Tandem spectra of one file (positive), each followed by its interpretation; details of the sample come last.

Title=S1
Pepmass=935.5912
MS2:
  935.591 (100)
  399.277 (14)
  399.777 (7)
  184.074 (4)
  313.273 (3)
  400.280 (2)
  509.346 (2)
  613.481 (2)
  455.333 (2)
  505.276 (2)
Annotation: No annotation. Retention 8.7 min.

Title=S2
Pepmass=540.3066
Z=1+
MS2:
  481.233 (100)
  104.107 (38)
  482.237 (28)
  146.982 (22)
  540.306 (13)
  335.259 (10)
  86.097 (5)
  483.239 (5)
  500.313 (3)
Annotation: Ion formula C26H48NNaO7P+; adduct and structure open. Estimated probability 0.99. Retention 6.6 min.

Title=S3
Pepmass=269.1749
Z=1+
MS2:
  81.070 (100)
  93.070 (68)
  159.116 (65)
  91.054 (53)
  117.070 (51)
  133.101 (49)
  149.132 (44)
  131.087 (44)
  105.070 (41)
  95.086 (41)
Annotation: Ion formula C15H25O4+; adduct and structure open. Estimated probability 1.00. Retention 5.1 min.

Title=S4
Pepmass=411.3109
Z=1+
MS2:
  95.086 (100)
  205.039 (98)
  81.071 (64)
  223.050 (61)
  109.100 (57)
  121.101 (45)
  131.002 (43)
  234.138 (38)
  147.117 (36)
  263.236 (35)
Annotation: Ion formula C24H43O5+; adduct and structure open. Estimated probability 0.92. Retention 7.9 min.

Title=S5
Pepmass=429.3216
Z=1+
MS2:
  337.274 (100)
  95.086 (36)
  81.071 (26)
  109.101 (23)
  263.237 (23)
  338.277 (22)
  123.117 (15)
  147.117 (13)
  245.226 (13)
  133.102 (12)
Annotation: C24H45O6+; most likely C24H44O6 as [M+H]+. No structure assigned. Estimated probability 0.99. Retention 7.9 min.
Structure candidates for C24H44O6 [M+H]+, most likely first: CCCCCC=CCC=CCCCCCCCC(=O)OCC(O)COCC(O)CO (in silico) 17%; CCCCCC=CCC=CCCCCCCCC(=O)OCC(CO)OCC(O)CO 11%; none of these 72%

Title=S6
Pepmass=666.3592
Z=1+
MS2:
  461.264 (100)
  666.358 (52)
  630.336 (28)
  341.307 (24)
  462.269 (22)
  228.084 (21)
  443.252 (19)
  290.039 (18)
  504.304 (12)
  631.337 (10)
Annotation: C29H58NNaO12P+; most likely C29H58NO12P as [M+Na]+. No structure assigned. Estimated probability 0.96. Retention 7.4 min.
Structure candidates for C29H58NO12P [M+Na]+, most likely first: CCCCCCCCCCCCCCCCCC(=O)OCC(O)COP(=O)(O)OCCNCC1(O)OCC(O)C(O)C1O 11%; CCCCCCCCCCCCCCCCCC(=O)OCC(O)COP(=O)(O)OCCNC1OC(CO)C(O)C(O)C1O (in silico) 5%; CCCCCCCCCCCCCCCCCC(=O)OC(CO)COP(=O)(O)OCCNCC1(O)OCC(O)C(O)C1O 4%; none of these 80%

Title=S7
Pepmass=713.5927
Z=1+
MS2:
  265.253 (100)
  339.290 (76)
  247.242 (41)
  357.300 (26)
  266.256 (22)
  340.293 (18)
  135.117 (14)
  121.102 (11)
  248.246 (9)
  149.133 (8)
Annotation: Ion formula C42H81O8+; adduct and structure open. Class: Glycerolipids. Estimated probability 0.99. Retention 8.7 min.

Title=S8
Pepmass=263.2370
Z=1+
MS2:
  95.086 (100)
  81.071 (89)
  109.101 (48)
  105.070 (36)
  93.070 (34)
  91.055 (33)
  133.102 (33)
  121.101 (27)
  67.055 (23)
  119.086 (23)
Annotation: Ion formula C18H31O+; adduct and structure open. Estimated probability 1.00. Retention 7.3 min.

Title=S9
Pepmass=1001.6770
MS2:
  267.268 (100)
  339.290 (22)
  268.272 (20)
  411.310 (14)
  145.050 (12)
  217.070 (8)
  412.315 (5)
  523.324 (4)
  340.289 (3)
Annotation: No annotation. Retention 9.9 min.

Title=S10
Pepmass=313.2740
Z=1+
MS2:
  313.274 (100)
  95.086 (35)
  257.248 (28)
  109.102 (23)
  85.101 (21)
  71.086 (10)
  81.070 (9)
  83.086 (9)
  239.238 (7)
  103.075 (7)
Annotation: Ion formula C19H37O3+; adduct and structure open. Estimated probability 1.00. Retention 8.4 min.

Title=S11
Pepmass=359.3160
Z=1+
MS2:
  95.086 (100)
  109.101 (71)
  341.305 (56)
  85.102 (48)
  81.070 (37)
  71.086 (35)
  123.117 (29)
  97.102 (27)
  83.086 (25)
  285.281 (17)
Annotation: Lipid MG 18:0 (C21H42O4, [M+H]+), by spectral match. Retention 9.2 min.

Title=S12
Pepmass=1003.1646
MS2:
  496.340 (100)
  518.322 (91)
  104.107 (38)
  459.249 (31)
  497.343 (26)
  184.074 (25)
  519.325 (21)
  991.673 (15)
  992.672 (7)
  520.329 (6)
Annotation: No confident match or formula. Retention 7.1 min.

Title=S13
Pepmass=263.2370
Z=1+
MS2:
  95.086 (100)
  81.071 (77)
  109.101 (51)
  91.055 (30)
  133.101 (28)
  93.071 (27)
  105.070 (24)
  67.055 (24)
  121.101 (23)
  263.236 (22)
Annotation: Ion formula C18H31O+; adduct and structure open. Estimated probability 1.00. Retention 8.2 min.

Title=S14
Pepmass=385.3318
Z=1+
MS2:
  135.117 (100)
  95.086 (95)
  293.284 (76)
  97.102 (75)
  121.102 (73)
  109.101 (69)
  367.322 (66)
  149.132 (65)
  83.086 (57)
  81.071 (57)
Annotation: C23H45O4+; most likely C23H44O4 as [M+H]+. No structure assigned. Estimated probability 0.96. Retention 9.3 min.

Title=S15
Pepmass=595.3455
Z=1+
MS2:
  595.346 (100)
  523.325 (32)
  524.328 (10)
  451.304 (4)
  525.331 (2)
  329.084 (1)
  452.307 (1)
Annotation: C30H52NaO10+; most likely C30H52O10 as [M+Na]+. No structure assigned. Class: Carboxylic acids and derivatives. Estimated probability 0.97. Retention 9.9 min.
Structure candidates for C30H52O10 [M+Na]+, most likely first: CC(C)CCCCCCCCCCCCCCC(=O)OC(C)C(=O)OC(C)C(=O)OC(C)C(=O)OC(C)C(=O)O 23%; CCCCCCCCCCCCCCCCCC(=O)OC(C)C(=O)OC(C)C(=O)OC(C)C(=O)OC(C)C(=O)O 15%; none of these 62%

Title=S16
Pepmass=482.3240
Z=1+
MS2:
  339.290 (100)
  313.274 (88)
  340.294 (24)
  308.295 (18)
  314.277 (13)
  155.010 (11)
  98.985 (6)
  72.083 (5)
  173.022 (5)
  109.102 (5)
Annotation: C23H49NO7P+; most likely C23H48NO7P as [M+H]+. No structure assigned. Estimated probability 0.95. Retention 7.2 min.

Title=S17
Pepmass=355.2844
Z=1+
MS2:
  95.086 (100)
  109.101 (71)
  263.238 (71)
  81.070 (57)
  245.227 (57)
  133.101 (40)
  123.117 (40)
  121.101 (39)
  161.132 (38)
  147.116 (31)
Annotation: Ion formula C21H39O4+; adduct and structure open. Possibly formed in the source. Estimated probability 1.00. Retention 7.3 min.

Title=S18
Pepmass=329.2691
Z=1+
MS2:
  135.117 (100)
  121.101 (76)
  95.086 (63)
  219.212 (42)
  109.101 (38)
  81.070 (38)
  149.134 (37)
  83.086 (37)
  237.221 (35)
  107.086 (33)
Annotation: C19H37O4+; most likely C19H36O4 as [M+H]+. No structure assigned. Estimated probability 0.99. Retention 8.0 min.

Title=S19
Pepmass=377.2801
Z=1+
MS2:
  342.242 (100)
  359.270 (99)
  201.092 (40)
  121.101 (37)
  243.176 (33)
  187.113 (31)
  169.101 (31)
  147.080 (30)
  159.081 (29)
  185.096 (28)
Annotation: Ion formula C22H37N2O3+; adduct and structure open. Estimated probability 0.94. Retention 5.2 min.

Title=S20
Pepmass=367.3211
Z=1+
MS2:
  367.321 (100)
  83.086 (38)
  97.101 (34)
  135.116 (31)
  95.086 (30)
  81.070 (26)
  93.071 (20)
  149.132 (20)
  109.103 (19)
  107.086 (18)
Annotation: [M+H-H2O]+ of MG 20:1, C23H44O4. Estimated probability 0.96. Retention 9.2 min.

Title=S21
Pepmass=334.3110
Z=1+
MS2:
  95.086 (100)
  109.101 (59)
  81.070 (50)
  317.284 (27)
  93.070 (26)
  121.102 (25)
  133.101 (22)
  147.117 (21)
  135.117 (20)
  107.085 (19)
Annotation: Ion formula C22H40NO+; adduct and structure open. Estimated probability 1.00. Retention 8.9 min.

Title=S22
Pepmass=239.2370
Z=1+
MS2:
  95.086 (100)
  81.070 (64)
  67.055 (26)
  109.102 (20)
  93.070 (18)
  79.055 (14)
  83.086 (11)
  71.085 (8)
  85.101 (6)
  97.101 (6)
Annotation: Ion formula C16H31O+; adduct and structure open. Estimated probability 1.00. Retention 8.5 min.

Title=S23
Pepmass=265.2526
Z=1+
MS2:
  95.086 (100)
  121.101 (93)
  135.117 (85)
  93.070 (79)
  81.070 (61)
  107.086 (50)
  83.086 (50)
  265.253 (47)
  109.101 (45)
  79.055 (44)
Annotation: Ion formula C18H33O+; adduct and structure open. Possibly formed in the source. Estimated probability 1.00. Retention 8.7 min.

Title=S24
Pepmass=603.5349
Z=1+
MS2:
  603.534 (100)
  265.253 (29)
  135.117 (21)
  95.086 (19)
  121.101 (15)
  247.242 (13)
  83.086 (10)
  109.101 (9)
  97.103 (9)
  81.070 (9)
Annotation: C39H71O4+; most likely C39H72O5 as [M+H-H2O]+. No structure assigned. Estimated probability 0.93. Retention 8.7 min.

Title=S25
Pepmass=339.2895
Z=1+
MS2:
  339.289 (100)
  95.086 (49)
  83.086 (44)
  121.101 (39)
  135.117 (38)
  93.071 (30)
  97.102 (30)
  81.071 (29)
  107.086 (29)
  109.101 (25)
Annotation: Ion formula C21H39O3+; adduct and structure open. Class: Glycerolipids. Estimated probability 1.00. Retention 8.5 min.

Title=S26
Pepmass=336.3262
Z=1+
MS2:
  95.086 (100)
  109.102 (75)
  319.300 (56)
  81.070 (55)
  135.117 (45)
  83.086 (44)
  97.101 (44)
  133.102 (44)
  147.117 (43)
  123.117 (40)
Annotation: C22H42NO+; most likely C22H41NO as [M+H]+. No structure assigned. Estimated probability 0.95. Retention 9.3 min.

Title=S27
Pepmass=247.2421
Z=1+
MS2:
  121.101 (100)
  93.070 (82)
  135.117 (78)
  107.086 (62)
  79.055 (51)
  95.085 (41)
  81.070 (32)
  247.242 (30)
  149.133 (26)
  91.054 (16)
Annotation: Ion formula C18H31+; adduct and structure open. Estimated probability 1.00. Retention 8.7 min.

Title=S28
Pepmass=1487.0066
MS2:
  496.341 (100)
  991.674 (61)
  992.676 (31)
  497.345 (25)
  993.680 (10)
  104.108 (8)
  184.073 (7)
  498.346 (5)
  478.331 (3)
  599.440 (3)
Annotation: No confident match or formula. Retention 7.1 min.

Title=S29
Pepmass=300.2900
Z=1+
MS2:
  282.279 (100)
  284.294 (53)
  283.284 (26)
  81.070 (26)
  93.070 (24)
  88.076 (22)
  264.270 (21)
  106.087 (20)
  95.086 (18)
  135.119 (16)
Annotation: Ion formula C18H38NO2+; adduct and structure open. Estimated probability 1.00. Retention 6.5 min.

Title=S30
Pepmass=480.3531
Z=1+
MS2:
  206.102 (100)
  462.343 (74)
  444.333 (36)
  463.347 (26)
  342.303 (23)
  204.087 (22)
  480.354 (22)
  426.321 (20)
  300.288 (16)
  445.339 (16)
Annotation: C24H50NO8+; most likely C24H49NO8 as [M+H]+. No structure assigned. Estimated probability 0.95. Retention 6.3 min.

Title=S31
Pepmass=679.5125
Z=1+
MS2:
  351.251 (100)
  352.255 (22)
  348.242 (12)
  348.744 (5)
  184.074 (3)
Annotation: [2M+Na]+ of MG 16:1, C19H36O4. This ion alone may not settle the call. Estimated probability 0.91. Retention 8.0 min.

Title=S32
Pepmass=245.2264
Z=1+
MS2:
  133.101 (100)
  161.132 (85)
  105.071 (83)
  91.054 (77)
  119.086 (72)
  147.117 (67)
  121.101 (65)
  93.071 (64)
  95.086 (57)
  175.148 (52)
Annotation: Ion formula C18H29+; adduct and structure open. Estimated probability 1.00. Retention 8.2 min.

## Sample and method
Source given for the study: food metagenome
Mass spectrometer: maXis
Extract: ethanol
Material: food and beverage
Method: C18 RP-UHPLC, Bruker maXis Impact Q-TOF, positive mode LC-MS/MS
Data set: Global Foodomics dataset 3500
